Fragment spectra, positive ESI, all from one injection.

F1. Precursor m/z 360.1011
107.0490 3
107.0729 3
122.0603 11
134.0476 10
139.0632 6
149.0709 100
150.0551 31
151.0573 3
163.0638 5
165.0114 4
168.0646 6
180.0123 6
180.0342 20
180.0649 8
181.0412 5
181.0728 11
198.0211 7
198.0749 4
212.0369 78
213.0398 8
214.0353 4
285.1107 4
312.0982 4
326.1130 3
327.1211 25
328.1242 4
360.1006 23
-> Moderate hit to Omeprazole sulfide 5-carboxylic acid, COc1ccc2[nH]c(SCc3ncc(C(=O)O)c(OC)c3C)nc2c1; C17H17N3O4S as [M+H]+. The formula is firmer than the structure. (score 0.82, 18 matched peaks). Eluted at 3.2 min.
Fragment ions: 360.1006 C17H18N3O4S+ (precursor); 327.1211 C17H17N3O4+•; 326.1130 C17H16N3O4+ loss of H2S; 312.0982 C16H14N3O4+ loss of CH4S; 181.0728 C9H11NO3+•; 180.0649 C9H10NO3+; 165.0114 C7H5N2OS+; 150.0551 C8H8NO2+; 149.0709 C8H9N2O+; 134.0476 C7H6N2O+•; 122.0603 C7H8NO+

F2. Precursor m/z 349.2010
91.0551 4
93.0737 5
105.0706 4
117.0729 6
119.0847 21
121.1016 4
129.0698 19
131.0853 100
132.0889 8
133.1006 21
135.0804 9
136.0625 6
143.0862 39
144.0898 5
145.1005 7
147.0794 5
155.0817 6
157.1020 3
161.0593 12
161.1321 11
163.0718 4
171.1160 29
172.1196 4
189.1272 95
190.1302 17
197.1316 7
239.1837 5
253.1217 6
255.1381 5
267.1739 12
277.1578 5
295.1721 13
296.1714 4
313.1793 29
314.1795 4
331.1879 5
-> Likely formula C20H28O5 ([M+H]+, ion C20H29O5+). Eluted at 3.6 min.
Fragment ions: 313.1793 C20H25O3+ loss of 2 H2O; 277.1578 C20H21O+ loss of H8O4; 267.1739 C19H23O+ loss of CH6O4; 255.1381 C17H19O2+ loss of C3H10O3; 253.1217 C17H17O2+ loss of C3H12O3; 197.1316 C15H17+; 189.1272 C13H17O+; 171.1160 C13H15+; 161.1321 C12H17+; 161.0593 C10H9O2+; 145.1005 C11H13+; 143.0862 C11H11+; 135.0804 C9H11O+; 133.1006 C10H13+; 131.0853 C10H11+; 129.0698 C10H9+; 119.0847 C9H11+

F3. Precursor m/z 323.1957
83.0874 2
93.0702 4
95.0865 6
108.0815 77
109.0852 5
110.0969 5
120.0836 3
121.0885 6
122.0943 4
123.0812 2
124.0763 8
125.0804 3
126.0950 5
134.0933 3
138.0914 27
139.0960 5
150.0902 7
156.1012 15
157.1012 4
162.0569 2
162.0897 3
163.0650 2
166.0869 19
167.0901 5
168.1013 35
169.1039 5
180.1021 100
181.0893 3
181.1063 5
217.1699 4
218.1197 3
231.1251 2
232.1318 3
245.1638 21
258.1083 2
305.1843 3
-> Best ion formula, uncertain: C17H27N2O4+. Eluted at 3.7 min.
Fragment ions: 245.1638 C15H21N2O+ loss of C2H6O3; 180.1021 C10H14NO2+; 168.1013 C9H14NO2+; 166.0869 C9H12NO2+; 156.1012 C8H14NO2+; 138.0914 C8H12NO+; 124.0763 C7H10NO+; 110.0969 C7H12N+; 108.0815 C7H10N+; 95.0865 C7H11+; 93.0702 C7H9+

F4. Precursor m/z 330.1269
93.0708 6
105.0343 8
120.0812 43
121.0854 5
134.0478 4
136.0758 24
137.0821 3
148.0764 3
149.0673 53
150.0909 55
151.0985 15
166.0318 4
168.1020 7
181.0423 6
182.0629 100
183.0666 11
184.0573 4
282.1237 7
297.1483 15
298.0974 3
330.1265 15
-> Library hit: Ufiprazole; C17H19N3O2S; [M+H]+; COc1ccc2[nH]c(SCc3ncc(C)c(OC)c3C)nc2c1. Class: Organoheterocyclic compounds / Benzimidazoles. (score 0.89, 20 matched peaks). Eluted at 3.7 min.
Fragment ions: 330.1265 C17H20N3O2S+ (precursor); 297.1483 C17H19N3O2+•; 282.1237 C16H16N3O2+ loss of CH4S; 182.0629 C9H12NOS+; 181.0423 C8H9N2OS+; 168.1020 C9H14NO2+; 166.0318 C8H8NOS+; 151.0985 C9H13NO+•; 150.0909 C9H12NO+; 148.0764 C9H10NO+; 136.0758 C8H10NO+; 120.0812 C8H10N+; 93.0708 C7H9+

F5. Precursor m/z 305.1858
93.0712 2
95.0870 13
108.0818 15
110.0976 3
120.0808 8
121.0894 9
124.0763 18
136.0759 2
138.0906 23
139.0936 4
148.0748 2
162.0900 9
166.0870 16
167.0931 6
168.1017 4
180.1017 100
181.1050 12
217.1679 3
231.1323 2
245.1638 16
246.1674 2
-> The ion is C17H25N2O3+. Eluted at 3.8 min.
Fragment ions: 245.1638 C15H21N2O+ loss of C2H4O2; 180.1017 C10H14NO2+; 168.1017 C9H14NO2+; 166.0870 C9H12NO2+; 138.0906 C8H12NO+; 124.0763 C7H10NO+; 120.0808 C8H10N+; 108.0818 C7H10N+

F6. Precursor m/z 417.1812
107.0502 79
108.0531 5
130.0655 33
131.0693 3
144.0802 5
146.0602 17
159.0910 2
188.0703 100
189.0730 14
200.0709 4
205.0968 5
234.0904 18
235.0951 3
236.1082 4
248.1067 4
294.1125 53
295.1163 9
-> Likely formula C25H24N2O4 ([M+H]+, ion C25H25N2O4+). Eluted at 3.9 min.
Fragment ions: 294.1125 C18H16NO3+; 234.0904 C16H12NO+; 205.0968 C11H13N2O2+; 188.0703 C11H10NO2+; 146.0602 C9H8NO+; 144.0802 C10H10N+; 130.0655 C9H8N+; 107.0502 C7H7O+

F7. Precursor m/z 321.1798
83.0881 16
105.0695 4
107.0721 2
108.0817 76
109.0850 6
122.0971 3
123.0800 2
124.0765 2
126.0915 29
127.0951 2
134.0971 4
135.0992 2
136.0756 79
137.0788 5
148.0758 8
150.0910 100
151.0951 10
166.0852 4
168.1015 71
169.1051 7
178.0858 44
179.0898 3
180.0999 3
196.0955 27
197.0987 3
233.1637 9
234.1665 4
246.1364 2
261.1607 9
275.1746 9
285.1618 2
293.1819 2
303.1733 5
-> Likely formula C17H24N2O4 ([M+H]+, ion C17H25N2O4+). Eluted at 4.0 min.
Fragment ions: 275.1746 C16H23N2O2+ loss of CH2O2; 261.1607 C15H21N2O2+ loss of C2H4O2; 178.0858 C10H12NO2+; 168.1015 C9H14NO2+; 150.0910 C9H12NO+; 148.0758 C9H10NO+; 136.0756 C8H10NO+; 134.0971 C9H12N+; 126.0915 C7H12NO+; 108.0817 C7H10N+

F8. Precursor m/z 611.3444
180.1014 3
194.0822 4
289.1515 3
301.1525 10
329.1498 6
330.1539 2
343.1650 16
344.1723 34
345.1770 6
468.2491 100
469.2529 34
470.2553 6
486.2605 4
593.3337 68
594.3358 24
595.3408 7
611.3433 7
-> Likely formula C33H46N4O7 ([M+H]+, ion C33H47N4O7+). Likely class: Tetrapyrroles and derivatives. Eluted at 4.0 min.
Fragment ions: 611.3433 C33H47N4O7+ (precursor); 593.3337 C33H45N4O6+ loss of H2O; 486.2605 C26H36N3O6+; 468.2491 C26H34N3O5+; 344.1723 C16H26NO7+; 343.1650 C19H23N2O4+; 329.1498 C18H21N2O4+; 194.0822 C10H12NO3+
Chance of each structure for C33H46N4O7 [M+H]+: CCC1C(C=C2NC(Cc3[nH]c(CC4NC(=O)C(C(C)O)=C4C)c(C)c3CCC(=O)O)=C(CCC(=O)O)C2C)NC(=O)C1C (0.06); CC=C1C(O)NC(Cc2[nH]c(C=c3[nH]c(=C(O)C4NC(=O)C(C)C4CC)c(C)c3CCC(=O)O)c(CCC(=O)O)c2C)C1C (0.06); other (0.88)

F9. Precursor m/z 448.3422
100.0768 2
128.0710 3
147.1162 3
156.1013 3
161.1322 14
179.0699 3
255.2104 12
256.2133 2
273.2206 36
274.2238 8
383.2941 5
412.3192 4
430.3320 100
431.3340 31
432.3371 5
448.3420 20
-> The ion is C27H46NO4+. Eluted at 4.1 min.
Fragment ions: 448.3420 C27H46NO4+ (precursor); 430.3320 C27H44NO3+ loss of H2O; 412.3192 C27H42NO2+ loss of 2 H2O; 383.2941 C26H39O2+ loss of CH7NO2; 273.2206 C19H29O+; 255.2104 C19H27+; 161.1322 C12H17+

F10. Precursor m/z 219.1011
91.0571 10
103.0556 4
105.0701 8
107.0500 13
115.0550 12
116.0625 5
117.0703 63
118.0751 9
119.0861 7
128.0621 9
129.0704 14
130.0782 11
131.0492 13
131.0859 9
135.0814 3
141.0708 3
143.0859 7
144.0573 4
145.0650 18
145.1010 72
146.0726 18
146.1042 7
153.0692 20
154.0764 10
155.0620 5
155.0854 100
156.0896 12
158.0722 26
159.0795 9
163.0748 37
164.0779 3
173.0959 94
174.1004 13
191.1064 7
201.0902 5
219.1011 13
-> The ion is C13H15O3+. Eluted at 4.1 min.
Fragment ions: 219.1011 C13H15O3+ (precursor); 201.0902 C13H13O2+ loss of H2O; 191.1064 C12H15O2+ loss of CO; 173.0959 C12H13O+ loss of CH2O2; 163.0748 C10H11O2+ loss of C3H4O; 158.0722 C11H10O+•; 155.0854 C12H11+ loss of CH2O2 + H2O; 153.0692 C12H9+ loss of CH6O3; 146.0726 C10H10O+•; 145.1010 C11H13+ loss of C2H2O3; 145.0650 C10H9O+ loss of C3H6O2; 143.0859 C11H11+ loss of C2H4O3; 131.0859 C10H11+ loss of C3H4O3; 131.0492 C9H7O+ loss of C4H8O2; 130.0782 C10H10+•; 129.0704 C10H9+ loss of C3H6O3; 119.0861 C9H11+; 117.0703 C9H9+; 115.0550 C9H7+; 107.0500 C7H7O+; 105.0701 C8H9+

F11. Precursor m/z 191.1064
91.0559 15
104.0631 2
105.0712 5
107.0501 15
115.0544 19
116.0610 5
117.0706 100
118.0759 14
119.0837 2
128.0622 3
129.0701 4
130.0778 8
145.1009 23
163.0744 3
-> The ion is C12H15O2+. Eluted at 4.1 min.
Fragment ions: 145.1009 C11H13+ loss of CH2O2; 129.0701 C10H9+ loss of C2H6O2; 117.0706 C9H9+ loss of C3H6O2; 115.0544 C9H7+ loss of C3H8O2; 107.0501 C7H7O+ loss of C5H8O

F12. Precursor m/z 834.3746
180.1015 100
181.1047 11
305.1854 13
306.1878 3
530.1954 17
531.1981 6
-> No annotation. Eluted at 4.3 min.

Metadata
Source: Homo sapiens
Instrument: maXis
Preparation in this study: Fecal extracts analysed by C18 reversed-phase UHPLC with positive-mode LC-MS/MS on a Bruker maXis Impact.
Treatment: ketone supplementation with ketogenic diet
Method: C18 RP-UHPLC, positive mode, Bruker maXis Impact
Time: post supplementation
Material: feces
Project: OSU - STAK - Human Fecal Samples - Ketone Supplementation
Keywords: fecal, ketone, human
